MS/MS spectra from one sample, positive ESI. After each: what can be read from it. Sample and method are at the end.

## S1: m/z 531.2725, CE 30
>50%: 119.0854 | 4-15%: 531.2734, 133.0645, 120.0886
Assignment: Unassigned. tR 763 s.

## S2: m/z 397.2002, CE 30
>50%: 119.0855 [C9H11+] | 4-15%: 397.2013 [precursor]
Assignment: Composition C24H29O5+; not identified further. Estimated probability 0.96. tR 765 s.
Structure candidates for C24H30O6 [M+H-H2O]+, most likely first: 21% Dimethyldibenzylidene sorbitol, Cc1ccc(C2OC3COC(c4ccc(C)c(C)c4)OC3C(C(O)CO)O2)cc1C; 7% Cc1ccc(C)c(C2OC3COC(c4cc(C)ccc4C)OC3C(C(O)CO)O2)c1; 72% something else

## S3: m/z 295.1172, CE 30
>50%: 133.0647 [C9H9O+] | 4-15%: 151.0754 [C9H11O2+], 127.0390 [C6H7O3+], 97.0284 [C5H5O2+]
Assignment: Composition C15H19O6+; not identified further. Estimated probability 1.00. tR 765 s.

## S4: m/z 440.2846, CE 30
>50%: 87.0441 [C4H7O2+] | 15-50%: 59.0498 [C3H7O+] | 4-15%: 440.2852 [precursor], 203.1277 [C10H19O4+], 101.0597 [C5H9O2+]
Assignment: C20H42NO9+ fits the precursor and fragments; [M+NH4]+ of C20H38O9. Structure not assigned. tR 766 s.

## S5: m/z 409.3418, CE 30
>50%: 84.0809 [C5H10N+] | 15-50%: 409.3422 [precursor] | 4-15%: 346.3106 [C23H40NO+], 147.1126 [C6H15N2O2+], 130.0862 [C6H12NO2+]
Assignment: C24H45N2O3+; most likely C24H44N2O3 as [M+H]+. No structure assigned. Estimated probability 0.99. tR 768 s.

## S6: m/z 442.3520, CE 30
>50%: 442.3526 [precursor], 85.0285 [C4H5O2+] | 4-15%: 145.0496 [C6H9O4+], 95.0855 [C7H11+], 60.0813 [C3H10N+]
Assignment: Lipid: CAR 18:1;O (C25H47NO5, [M+H]+). Only the carbons, unsaturation and extra oxygens of the chain are known. tR 770 s.

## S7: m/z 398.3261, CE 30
>50%: 398.3261 [precursor], 85.0285 [C4H5O2+] | 4-15%: 60.0813 [C3H10N+]
Assignment: Composition C23H44NO4+; not identified further. Class: Fatty Acyls. Estimated probability 1.00. tR 773 s.

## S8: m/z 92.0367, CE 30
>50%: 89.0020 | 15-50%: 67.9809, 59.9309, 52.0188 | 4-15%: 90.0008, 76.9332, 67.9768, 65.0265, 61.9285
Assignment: No annotation. tR 773 s.

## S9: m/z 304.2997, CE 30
>50%: 304.3000 [precursor], 91.0542 [C7H7+] | 15-50%: 212.2373 [C14H30N+], 58.0658 [C3H8N+]
Assignment: Composition C21H38N+; not identified further. Estimated probability 1.00. tR 774 s.

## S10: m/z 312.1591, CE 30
>50%: 312.1593 [precursor], 227.0702 [C14H11O3+], 169.0647 [C12H9O+], 112.0756 [C6H10NO+] | 15-50%: 199.0752 [C13H11O2+], 197.0596 [C13H9O2+], 141.0697 [C11H9+], 69.0704 [C5H9+] | 4-15%: 228.0736, 164.1070 [C10H14NO+], 161.0597 [C10H9O2+], 131.0490 [C9H7O+], 86.0966 [C5H12N+], 84.0809 [C5H10N+]
Assignment: Composition C19H22NO3+; not identified further. Class: Benzodioxoles. Estimated probability 1.00. tR 774 s.

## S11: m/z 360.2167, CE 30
>50%: 360.2155 [precursor], 151.0389 [C8H7O3+], 86.0965 [C5H12N+] | 15-50%: 336.8021, 222.1858 [C14H24NO+], 210.1848 [C13H24NO+], 112.0758 [C6H10NO+], 69.0704 [C5H9+] | 4-15%: 326.8183, 318.7949, 314.8206, 308.8095, 298.8250, 84.0808 [C5H10N+]
Assignment: Composition C21H30NO4+; not identified further. Estimated probability 0.97. tR 776 s.

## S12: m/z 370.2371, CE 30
>50%: 370.2376 [precursor] | 15-50%: 123.0440 [C7H7O2+], 72.0812 [C4H10N+] | 4-15%: 149.0597 [C9H9O2+], 137.0234 [C7H5O3+], 131.0491 [C9H7O+], 107.0492 [C7H7O+], 100.0755 [C5H10NO+], 98.0601 [C5H8NO+], 95.0855 [C7H11+], 81.0702 [C6H9+], 81.0337 [C5H5O+] | <4%: 175.0752 [C11H11O2+], 163.0753 [C10H11O2+]
Assignment: C23H32NO3+; most likely C23H31NO3 as [M+H]+. No structure assigned. Estimated probability 0.88. tR 776 s.
Structure candidates for C23H31NO3 [M+H]+, most likely first: 13% O=C(C=CC=CCCCCCCC=Cc1ccc(O)c(O)c1)N1CCCC1 (in silico); 87% something else

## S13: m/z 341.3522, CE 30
>50%: 341.3524 [precursor], 86.0965 [C5H12N+] | 15-50%: 324.3260 [C21H42NO+] | 4-15%: 103.1229 [C5H15N2+], 69.0704 [C5H9+]
Assignment: C21H45N2O+; most likely C21H44N2O as [M+H]+. No structure assigned. Class: Fatty Acyls. Estimated probability 0.99. tR 777 s.
Structure candidates for C21H44N2O [M+H]+, most likely first: 11% N-(5-aminopentyl)hexadecanamide, CCCCCCCCCCCCCCCC(=O)NCCCCCN (in silico); 89% something else

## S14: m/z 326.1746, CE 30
>50%: 326.1750 [precursor], 98.0600 [C5H8NO+] | 15-50%: 165.1148 [C10H15NO+•], 161.0596 [C10H9O2+], 131.0490 [C9H7O+] | 4-15%: 150.0914 [C9H12NO+], 103.0540 [C8H7+], 98.9841, 72.0812 [C4H10N+], 70.0655 [C4H8N+], 55.0549 [C4H7+] | <4%: 227.1066 [C15H15O2+], 174.9915, 124.0755 [C7H10NO+]
Assignment: Composition C20H24NO3+; not identified further. Class: Benzodioxoles. Estimated probability 1.00. tR 778 s.

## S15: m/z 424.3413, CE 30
>50%: 424.3417 [precursor], 85.0285 [C4H5O2+] | 4-15%: 95.0854 [C7H11+], 83.0857 [C6H11+], 69.0703 [C5H9+], 60.0813 [C3H10N+]
Assignment: Composition C25H46NO4+; not identified further. Estimated probability 1.00. tR 779 s.

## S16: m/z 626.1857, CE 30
>50%: 237.0757 [C12H13O5+], 207.0651 [C11H11O4+], 163.0388 [C9H7O3+] | 15-50%: 591.1497 [C31H27O12+], 429.1178 [C22H21O9+], 399.1071 [C21H19O8+], 193.0494 [C10H9O4+], 59.0497 [C3H7O+] | 4-15%: 577.1331 [C30H25O12+], 385.0914 [C20H17O8+], 149.0233 [C8H5O3+], 133.0857 [C6H13O3+], 101.0595 [C5H9O2+], 89.0597 [C4H9O2+]
Assignment: C31H32NO13+; most likely C31H28O13 as [M+NH4]+. No structure assigned. Estimated probability 0.93. tR 779 s.
Structure candidates for C31H28O13 [M+NH4]+, most likely first: 15% COC(=O)c1ccc(C(=O)OCCOC(=O)c2ccc(C(=O)OCCOC(=O)c3ccc(C(=O)OCCO)cc3)cc2)cc1 (in silico); 85% something else

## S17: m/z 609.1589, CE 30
>50%: 237.0757 [C12H13O5+], 207.0651 [C11H11O4+], 163.0388 [C9H7O3+] | 15-50%: 591.1492 [C31H27O12+], 429.1179 [C22H21O9+], 399.1074 [C21H19O8+], 193.0494 [C10H9O4+], 149.0233 [C8H5O3+], 59.0497 [C3H7O+] | 4-15%: 577.1344 [C30H25O12+], 385.0916 [C20H17O8+], 110.0363, 101.0596 [C5H9O2+], 89.0597 [C4H9O2+]
Assignment: C31H29O13+; most likely C31H28O13 as [M+H]+. No structure assigned. Estimated probability 0.95. tR 780 s.

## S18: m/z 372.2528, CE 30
>50%: 372.2531 [precursor] | 15-50%: 123.0439 [C7H7O2+] | 4-15%: 271.1695 [C18H23O2+], 175.0755 [C11H11O2+], 163.0754 [C10H11O2+], 149.0596 [C9H9O2+], 137.0232, 131.0491 [C9H7O+], 107.0491 [C7H7O+], 95.0855 [C7H11+], 81.0700 [C6H9+], 81.0337 [C5H5O+], 79.0545 [C6H7+], 67.0548 [C5H7+]
Assignment: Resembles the [M+H]+ spectrum of guineensine (CC(C)CNC(=O)C=CC=CCCCCCCC=Cc1ccc2c(c1)OCO2, m/z 384.2533); the precursor differs by -C. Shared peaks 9, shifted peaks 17. Likely C23H33NO3, observed as [M+H]+. The formula is firmer than the structure. tR 780 s.

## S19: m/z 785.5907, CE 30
>50%: 357.2787 [C24H37O2+] | 15-50%: 193.0490 [C10H9O4+], 133.0858, 110.0362 [C6H6O2+•], 89.0597, 87.0442 [C4H7O2+], 73.0288 [C3H5O2+], 59.0497 [C3H7O+] | 4-15%: 358.2823, 206.0574, 149.0232 [C8H5O3+], 135.1166 [C10H15+], 117.0909 [C6H13O2+], 101.0596 [C5H9O2+]
Assignment: Composition C48H81O8+; not identified further. Estimated probability 1.00. tR 781 s.
Structure candidates for C24H40O4 [2M+H]+, most likely first: 8% ChenoDeoxyCholic acid, CC(CCC(=O)O)C1CCC2C3C(O)CC4CC(O)CCC4(C)C3CCC12C; 5% Hyodeoxycholic acid, CC(CCC(=O)O)C1CCC2C3CC(O)C4CC(O)CCC4(C)C3CCC12C; 87% something else

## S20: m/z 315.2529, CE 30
>50%: 298.3102, 279.2320 [C18H31O2+], 203.1276 [C10H19O4+], 201.1483 [C11H21O3+], 81.0701 [C6H9+], 69.0704 [C5H9+] | 15-50%: 149.0598, 139.1117 [C9H15O+], 121.1012 [C9H13+], 109.1013 [C8H13+], 95.0856 [C7H11+], 93.0701 [C7H9+], 67.0548 [C5H7+], 60.0450
Assignment: C18H35O4+; most likely C18H34O4 as [M+H]+. No structure assigned. Estimated probability 0.99. tR 781 s.
Structure candidates for C18H34O4 [M+H]+, most likely first: 20% Dibutyl sebacate, CCCCOC(=O)CCCCCCCCC(=O)OCCCC; 6% 10-octoxy-10-oxodecanoic acid, CCCCCCCCOC(=O)CCCCCCCCC(=O)O; 74% something else

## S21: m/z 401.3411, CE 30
>50%: 401.3413 [precursor], 383.3308 [C27H43O+] | 15-50%: 255.2104 [C19H27+], 149.1323 [C11H17+], 147.1165 [C11H15+], 135.1166 [C10H15+], 121.1011 [C9H13+], 119.0854 [C9H11+], 115.0753 [C6H11O2+], 109.1011 [C8H13+], 107.0854 [C8H11+], 95.0854 [C7H11+], 85.0649 [C5H9O+], 81.0701 [C6H9+]
Assignment: Composition C27H45O2+; not identified further. Estimated probability 1.00. tR 782 s.

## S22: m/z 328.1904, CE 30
>50%: 328.1907 [precursor], 161.0597 [C10H9O2+], 131.0490 [C9H7O+] | 15-50%: 103.0542 [C8H7+] | 4-15%: 229.1226 [C15H17O2+], 227.1067 [C15H15O2+], 167.1305, 135.0439 [C8H7O2+], 107.0855 [C8H11+], 98.9841, 68.0626, 57.0705 [C4H9+]
Assignment: Composition C20H26NO3+; not identified further. Class: Benzodioxoles. Estimated probability 1.00. tR 784 s.

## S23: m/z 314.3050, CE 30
>50%: 314.3055 [precursor] | 15-50%: 296.2949 [C19H38NO+], 284.2948 [C18H38NO+] | 4-15%: 268.2998 [C18H38N+], 95.0854 [C7H11+], 71.0860 [C5H11+], 69.0704 [C5H9+], 60.0450 [C2H6NO+], 57.0705 [C4H9+], 56.0501 [C3H6N+] | <4%: 112.0757 [C6H10NO+], 97.1012 [C7H13+], 83.0857 [C6H11+], 81.0701 [C6H9+]
Assignment: Composition C19H40NO2+; not identified further. Estimated probability 1.00. tR 784 s.
Structure candidates for C19H39NO2 [M+H]+, most likely first: 10% 2-amino-1-hydroxynonadecan-3-one, CCCCCCCCCCCCCCCCC(=O)C(N)CO; 90% something else

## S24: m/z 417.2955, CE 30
>50%: 399.2852 [C21H39N2O5+], 312.2532 [C18H34NO3+], 145.0607 [C5H9N2O3+], 106.0498 [C3H8NO3+] | 15-50%: 284.2584 [C17H34NO2+], 266.2475 [C17H32NO+], 119.0854 [C9H11+], 116.0341 [C4H6NO3+], 60.0450 [C2H6NO+] | 4-15%: 417.2898, 400.2885, 381.2758 [C21H37N2O4+], 163.0716 [C5H11N2O4+], 120.0886
Assignment: C21H41N2O6+; most likely C21H40N2O6 as [M+H]+. No structure assigned. Class: Carboxylic acids and derivatives. Estimated probability 0.98. tR 786 s.
Structure candidates for C21H40N2O6 [M+H]+, most likely first: 15% CCCCCCCCCCCCCC(O)CC(=O)NCC(=O)NC(CO)C(=O)O (in silico); 6% CC(C)CCCCCCCCCCC(O)CC(=O)NCC(=O)NC(CO)C(=O)O (in silico); 79% something else

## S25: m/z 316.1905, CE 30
>50%: 316.1905 [precursor], 135.0438 [C8H7O2+], 86.0965 [C5H12N+] | 15-50%: 112.0756 [C6H10NO+] | 4-15%: 231.1015 [C14H15O3+], 213.0909 [C14H13O2+], 194.1537 [C12H20NO+], 187.0751 [C12H11O2+], 168.1382, 84.0809 [C5H10N+], 69.0703
Assignment: Formula C19H25NO3, ion [M+H]+. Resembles piperettine (O=C(CCCCC=Cc1ccc2c(c1)OCO2)N1CCCCC1) but not peak for peak; possibly an isomer. tR 786 s.

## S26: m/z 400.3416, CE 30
>50%: 400.3418 [precursor], 85.0285 [C4H5O2+] | 4-15%: 60.0814 [C3H10N+]
Assignment: Composition C23H46NO4+; not identified further. Class: Fatty Acyls. Estimated probability 1.00. tR 787 s.

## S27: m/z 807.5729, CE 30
>50%: 415.2816 [C24H40NaO4+] | 15-50%: 416.2852 | 4-15%: 456.3083, 433.2923 [C24H42NaO5+], 89.0598, 59.0497 [C3H7O+]
Assignment: Composition C48H80NaO8+; not identified further. Estimated probability 0.94. tR 787 s.

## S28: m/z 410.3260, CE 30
>50%: 199.1692 [C12H23O2+] | 15-50%: 357.2787 [C24H37O2+], 84.0810 | 4-15%: 358.2819, 339.2675 [C24H35O+], 200.1725, 85.1014 [C6H13+], 71.0860 [C5H11+]
Assignment: Composition C24H44NO4+; not identified further. Estimated probability 0.93. tR 787 s.

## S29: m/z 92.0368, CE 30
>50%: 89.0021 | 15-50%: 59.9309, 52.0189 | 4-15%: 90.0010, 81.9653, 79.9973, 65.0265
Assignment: Unknown. tR 789 s.

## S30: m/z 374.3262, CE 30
>50%: 374.3263 [precursor] | 15-50%: 357.2791, 356.3158 [C21H42NO3+], 132.0655 [C5H10NO3+], 123.0441 [C7H7O2+], 90.0549 [C3H8NO2+], 86.0602 [C4H8NO+] | 4-15%: 326.3059 [C20H40NO2+], 310.3116 [C20H40NO+], 280.3001 [C19H38N+], 102.0550 [C4H8NO2+], 95.0856 [C7H11+], 81.0701 [C6H9+], 58.0658 [C3H8N+]
Assignment: C21H44NO4+; most likely C21H43NO4 as [M+H]+. No structure assigned. Class: Carboxylic acids and derivatives. Estimated probability 0.94. tR 789 s.
Structure candidates for C21H43NO4 [M+H]+, most likely first: 20% CCCCCCCCCCCCCCCC(O)C(CO)NC(C)C(=O)O (in silico); 80% something else

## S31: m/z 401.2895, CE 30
>50%: 239.2368 [C16H31O+], 97.0283 [C5H5O2+] | 15-50%: 127.0388 [C6H7O3+], 109.1012 [C8H13+], 95.0854 [C7H11+], 85.1013 [C6H13+], 85.0285 [C4H5O2+], 83.0857 [C6H11+], 81.0700 [C6H9+], 71.0860 [C5H11+], 57.0705 [C4H9+] | 4-15%: 335.2581 [C21H35O3+], 97.1011 [C7H13+], 67.0547 [C5H7+]
Assignment: Composition C22H41O6+; not identified further. Estimated probability 1.00. tR 791 s.

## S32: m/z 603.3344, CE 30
>50%: 603.3345 [precursor] | 15-50%: 441.2820 [C22H42NaO7+], 101.0597 [C5H9O2+], 59.0497 [C3H7O+] | 4-15%: 203.0526 [C6H12NaO6+], 133.0857 [C6H13O3+], 117.0909 [C6H13O2+], 102.0627, 89.0597 [C4H9O2+], 87.0440 [C4H7O2+], 73.0288 [C3H5O2+], 67.0376 | <4%: 442.2877, 110.0361 [C6H6O2+•]
Assignment: C28H52NaO12+; most likely C28H52O12 as [M+Na]+. No structure assigned. Estimated probability 0.99. tR 791 s.

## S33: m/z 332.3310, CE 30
>50%: 332.3310 [precursor], 91.0542 [C7H7+] | 15-50%: 240.2684 [C16H34N+], 58.0657 [C3H8N+]
Assignment: Composition C23H42N+; not identified further. Class: Benzene and substituted derivatives. Estimated probability 1.00. tR 791 s.

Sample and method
Instrument: Thermo Scientific Q Exactive Plus
